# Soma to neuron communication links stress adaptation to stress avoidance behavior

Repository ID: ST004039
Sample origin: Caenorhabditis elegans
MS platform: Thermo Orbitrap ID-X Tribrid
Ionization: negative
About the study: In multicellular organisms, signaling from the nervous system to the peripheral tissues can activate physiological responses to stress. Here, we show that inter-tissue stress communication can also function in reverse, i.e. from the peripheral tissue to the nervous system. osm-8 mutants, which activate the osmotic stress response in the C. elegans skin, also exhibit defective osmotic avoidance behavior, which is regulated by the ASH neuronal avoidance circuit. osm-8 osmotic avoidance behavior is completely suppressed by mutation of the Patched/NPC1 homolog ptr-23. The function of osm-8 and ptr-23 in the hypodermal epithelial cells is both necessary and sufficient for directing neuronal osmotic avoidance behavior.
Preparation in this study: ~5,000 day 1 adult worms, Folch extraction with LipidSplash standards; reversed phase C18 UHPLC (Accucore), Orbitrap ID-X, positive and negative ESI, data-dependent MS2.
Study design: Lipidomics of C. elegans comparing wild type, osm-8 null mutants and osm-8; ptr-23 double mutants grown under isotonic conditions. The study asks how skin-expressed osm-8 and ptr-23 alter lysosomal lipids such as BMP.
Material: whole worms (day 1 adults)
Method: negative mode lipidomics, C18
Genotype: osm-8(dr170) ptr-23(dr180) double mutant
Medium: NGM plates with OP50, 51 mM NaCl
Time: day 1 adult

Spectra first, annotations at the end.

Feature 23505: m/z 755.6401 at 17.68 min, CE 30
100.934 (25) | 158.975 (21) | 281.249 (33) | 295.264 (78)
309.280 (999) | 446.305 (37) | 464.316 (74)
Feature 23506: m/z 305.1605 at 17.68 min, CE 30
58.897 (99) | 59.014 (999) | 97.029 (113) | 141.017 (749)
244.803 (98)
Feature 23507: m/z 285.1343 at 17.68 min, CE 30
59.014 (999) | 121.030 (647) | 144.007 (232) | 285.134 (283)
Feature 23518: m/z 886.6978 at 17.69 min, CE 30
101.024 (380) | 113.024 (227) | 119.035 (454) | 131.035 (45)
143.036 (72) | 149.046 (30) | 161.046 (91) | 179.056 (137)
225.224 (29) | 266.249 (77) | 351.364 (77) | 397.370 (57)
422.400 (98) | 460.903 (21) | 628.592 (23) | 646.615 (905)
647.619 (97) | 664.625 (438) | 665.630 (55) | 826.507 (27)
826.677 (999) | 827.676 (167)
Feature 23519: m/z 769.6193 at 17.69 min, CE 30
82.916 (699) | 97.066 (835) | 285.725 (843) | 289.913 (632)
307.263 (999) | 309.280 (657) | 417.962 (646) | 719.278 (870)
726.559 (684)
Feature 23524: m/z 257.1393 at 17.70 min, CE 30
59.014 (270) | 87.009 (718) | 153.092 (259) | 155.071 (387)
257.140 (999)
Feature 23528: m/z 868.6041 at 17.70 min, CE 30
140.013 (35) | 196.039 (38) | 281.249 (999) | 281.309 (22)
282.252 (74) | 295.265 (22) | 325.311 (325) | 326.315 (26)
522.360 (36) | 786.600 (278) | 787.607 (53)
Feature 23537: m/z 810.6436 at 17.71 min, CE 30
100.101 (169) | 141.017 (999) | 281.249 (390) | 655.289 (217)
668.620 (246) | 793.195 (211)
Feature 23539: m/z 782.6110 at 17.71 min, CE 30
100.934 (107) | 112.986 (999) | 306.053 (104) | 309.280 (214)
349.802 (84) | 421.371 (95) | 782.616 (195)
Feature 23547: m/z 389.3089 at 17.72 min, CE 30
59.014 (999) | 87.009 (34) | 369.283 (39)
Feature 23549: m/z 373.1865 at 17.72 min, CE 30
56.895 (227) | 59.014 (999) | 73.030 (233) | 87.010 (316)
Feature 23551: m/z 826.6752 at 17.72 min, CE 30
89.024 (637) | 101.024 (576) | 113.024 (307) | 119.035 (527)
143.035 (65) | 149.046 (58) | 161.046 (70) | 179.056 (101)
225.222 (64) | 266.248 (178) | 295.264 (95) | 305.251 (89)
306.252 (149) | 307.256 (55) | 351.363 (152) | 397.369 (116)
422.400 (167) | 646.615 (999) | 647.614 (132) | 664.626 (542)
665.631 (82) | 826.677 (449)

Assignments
23505 (755.6401): No confident match or formula.
23506 (305.1605): Composition C14H25O7-; not identified further. Another ion of the same compound would help confirm this.
Annotated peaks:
- 59.014: C2H3O2-
- 97.029: C5H5O2-
23507 (285.1343): Composition C14H21O6-; not identified further.
Annotated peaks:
- 59.014: C2H3O2-
- 121.030: C7H5O2-
- 144.007: C5H4O5-•
- 285.134: C14H21O6- precursor
23518 (886.6978): Likely formula C48H93NO9 ([M+CH3COO]-, ion C50H96NO11-).
Annotated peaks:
- 101.024: C4H5O3-
- 113.024: C5H5O3-
- 119.035: C4H7O4-
- 131.035: C5H7O4-
- 143.036: C6H7O4-
- 161.046: C6H9O5-
- 179.056: C6H11O6-
- 266.249: C17H32NO-
- 351.364: C24H47O-
- 397.370: C25H49O3-
- 422.400: C27H52NO2-
- 646.615: C42H80NO3-
- 664.625: C42H82NO4-
- 826.677: C48H92NO9- loss of C2H4O2
23519 (769.6193): No confident match or formula.
23524 (257.1393): Composition C13H21O5-; not identified further.
Annotated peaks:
- 59.014: C2H3O2-
- 87.009: C3H3O3-
- 153.092: C9H13O2-
- 155.071: C8H11O3-
- 257.140: C13H21O5- precursor
23528 (868.6041): No annotation.
23537 (810.6436): No confident match or formula.
23539 (782.6110): Composition C43H83F3NO7-; not identified further. Likely class: Sphingolipids. Another ion of the same compound would help confirm this.
Annotated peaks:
- 112.986: C2F3O2-
- 309.280: C20H37O2-
- 421.371: C24H50FO4-
- 782.616: C43H83F3NO7- precursor
23547 (389.3089): Level 4: C22H46O3S | [M-H]-.
Annotated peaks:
- 59.014: C2H3O2-
23549 (373.1865): Composition C18H29O8-; not identified further.
Annotated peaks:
- 59.014: C2H3O2-
- 73.030: C3H5O2-
23551 (826.6752): Likely formula C48H93NO9 ([M-H]-, ion C48H92NO9-).
Annotated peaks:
- 89.024: C3H5O3-
- 101.024: C4H5O3-
- 113.024: C5H5O3-
- 119.035: C4H7O4-
- 143.035: C6H7O4-
- 149.046: C5H9O5-
- 161.046: C6H9O5-
- 179.056: C6H11O6-
- 225.222: C15H29O-
- 266.248: C17H32NO-
- 295.264: C19H35O2-
- 351.363: C24H47O-
- 397.369: C25H49O3-
- 422.400: C27H52NO2-
- 646.615: C42H80NO3-
- 647.614: C46H79O-
- 664.626: C42H82NO4-
- 826.677: C48H92NO9- precursor
